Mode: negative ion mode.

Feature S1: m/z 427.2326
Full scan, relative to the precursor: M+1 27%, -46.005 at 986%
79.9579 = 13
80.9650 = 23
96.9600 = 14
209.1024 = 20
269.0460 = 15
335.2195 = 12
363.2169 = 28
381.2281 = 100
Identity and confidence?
The ion is C22H35O8-. RT = 236 s Energy setting: 30.
Peaks: m/z 209.1024 C8H17O6- | m/z 363.2169 C21H31O5- loss of CH2O2 + H2O | m/z 381.2281 C21H33O6- loss of CH2O2

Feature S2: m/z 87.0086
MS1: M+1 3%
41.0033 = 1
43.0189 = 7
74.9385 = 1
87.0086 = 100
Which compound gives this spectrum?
The ion is C3H3O3-. RT = 236 s Energy setting: 30.
Peaks: m/z 41.0033 C2HO- loss of CH2O2 | m/z 43.0189 C2H3O- loss of CO2 | m/z 87.0086 precursor

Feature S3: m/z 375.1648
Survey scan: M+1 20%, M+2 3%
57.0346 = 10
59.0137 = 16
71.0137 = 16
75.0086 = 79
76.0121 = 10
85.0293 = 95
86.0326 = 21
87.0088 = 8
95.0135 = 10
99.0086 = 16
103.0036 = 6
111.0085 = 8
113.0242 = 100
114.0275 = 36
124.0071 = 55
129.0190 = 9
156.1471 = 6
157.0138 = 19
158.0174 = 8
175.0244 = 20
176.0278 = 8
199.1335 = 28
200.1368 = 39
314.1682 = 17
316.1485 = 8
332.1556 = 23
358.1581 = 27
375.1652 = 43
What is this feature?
C17H27O9-; most likely C17H28O9 as [M-H]-. No structure assigned. RT = 236 s Energy setting: 30.
Peaks: m/z 57.0346 C3H5O- | m/z 59.0137 C2H3O2- | m/z 71.0137 C3H3O2- | m/z 75.0086 C2H3O3- | m/z 85.0293 C4H5O2- | m/z 87.0088 C3H3O3- | m/z 95.0135 C5H3O2- | m/z 99.0086 C4H3O3- | m/z 103.0036 C3H3O4- | m/z 111.0085 C5H3O3- | m/z 113.0242 C5H5O3- | m/z 129.0190 C5H5O4- | m/z 157.0138 C6H5O5- | m/z 175.0244 C6H7O6- | m/z 199.1335 C11H19O3- | m/z 375.1652 precursor

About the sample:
Source: Mus musculus
Acquired on: Thermo Orbitrap Exploris 120
This injection: dose: 12 mg/kg; strain: C57BL/6J; material: ileal contents; treatment: sodium fluoride (gavage); extract: 80% methanol-water; time: 8 weeks
Study: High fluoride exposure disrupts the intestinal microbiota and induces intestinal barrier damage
